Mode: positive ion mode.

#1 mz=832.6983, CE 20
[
397.3829(100) C29H49+
401.2866(72)
239.2390(22) C16H31O+
127.0412(21)
402.2924(19)
398.3775(16) C28H48N+
383.2787(15) C22H39O5+
257.2291(15) C19H29+
398.3976(15) C25H52NO2+
135.1150(10) C10H15+
]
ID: The ion is C51H94NO7+. Class: Steroids and steroid derivatives. Estimated probability 0.97. Observed at 371 s.

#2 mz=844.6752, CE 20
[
703.6610(100) C46H87O4+
704.6692(44) C42H91NO4P+
246.2175(11)
109.0965(10)
265.2527(5) C18H33O+
705.6719(4)
184.0790(4)
844.6688(4)
702.6614(4)
109.0848(4)
]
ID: Lipid: PE 43:1 (C48H94NO8P, [M+H]+). Only the total of carbons and double bonds is known. Observed at 397 s.

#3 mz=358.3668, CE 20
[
358.3681(100) C22H48NO2+ (precursor)
340.3585(19) C22H46NO+ (loss of H2O)
102.0914(8) C5H12NO+
173.0080(7)
341.3642(7)
121.1088(2)
314.3326(2)
136.9652(1)
106.0665(1)
128.8806(1)
]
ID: The ion is C22H48NO2+. Estimated probability 0.93. Observed at 129 s.

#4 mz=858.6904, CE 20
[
717.6716(100) C47H89O4+
718.6762(65)
719.6746(15) C43H92O5P+
858.6877(10) C49H97NO8P+ (precursor)
265.2499(5) C18H33O+
339.2823(5)
339.3092(3)
]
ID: Fragments are those of a phosphatidylethanolamine. Mass fits PE 44:1, C49H96NO8P, as [M+H]+. Sum composition; the individual chains are not resolved. Observed at 411 s.

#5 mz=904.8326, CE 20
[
605.5458(100) C39H73O4+
603.5254(46)
606.5378(19)
604.5488(16) C35H74NO6+
605.5881(9) C40H77O3+
606.5626(9)
603.5580(8) C36H75O6+
904.8456(6)
265.2483(3)
607.5583(3)
]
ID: The ion is C57H110NO6+. Class: Glycerolipids. Estimated probability 1.00. Observed at 563 s.

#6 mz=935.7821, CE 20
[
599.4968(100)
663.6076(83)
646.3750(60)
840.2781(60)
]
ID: The ion is C59H103N2O6+. This ion alone may not settle the call. Estimated probability 0.93. Observed at 464 s.

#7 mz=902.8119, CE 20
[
603.5338(100) C39H71O4+
604.5368(54) C38H70NO4+
902.8152(30) C57H108NO6+ (precursor)
605.5400(11)
265.2487(4)
605.5105(4)
]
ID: The ion is C57H108NO6+. Class: Glycerolipids. Estimated probability 1.00. Observed at 539 s.

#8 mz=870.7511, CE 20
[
575.5049(100) C37H67O4+
573.4755(89)
597.4788(74)
576.5019(45) C36H66NO4+
836.7504(33)
261.2162(32)
854.7358(32)
574.4842(31) C36H64NO4+
870.7462(29) C55H100NO6+ (precursor)
599.5073(22) C39H67O4+
]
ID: The ion is C55H100NO6+. Class: Glycerolipids. Estimated probability 0.97. Observed at 478 s.

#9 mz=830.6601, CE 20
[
689.6393(100)
690.6486(57) C41H89NO4P+
690.6092(9)
691.6498(7)
830.6584(4) C47H93NO8P+ (precursor)
425.4000(4) C27H53O3+
308.2903(3)
689.5811(3)
]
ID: Level 3: PE 42:1 | C47H92NO8P | [M+H]+. Only the total of carbons and double bonds is known. Observed at 381 s.

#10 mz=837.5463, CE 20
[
577.5166(100)
578.5247(46)
578.4155(9)
184.0723(6)
579.5335(6) C37H71O4+
239.2161(6)
265.2573(5)
339.2868(4)
]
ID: C43H82O13P+; most likely C43H81O13P as [M+H]+. No structure assigned. Class: Glycerophospholipids. Estimated probability 0.98. Observed at 236 s.

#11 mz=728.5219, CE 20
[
599.4999(100)
184.0732(62) C5H15NO4P+
599.5271(34)
600.5056(29)
601.5137(15)
121.0989(9)
133.0955(8)
170.0764(6)
265.2553(5) C18H33O+
169.0237(5)
]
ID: Ion formula probably C40H75NO8P+. Estimated probability 0.58. Observed at 234 s.

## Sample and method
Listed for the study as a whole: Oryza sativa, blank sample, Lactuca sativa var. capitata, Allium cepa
Acquired on: Waters Xevo G2 Q-Tof
Sample: organism: Citrullus lanatus subsp. Vulgaris; tissue: fruit storage parenchyma(fruit flesh)
Dataset: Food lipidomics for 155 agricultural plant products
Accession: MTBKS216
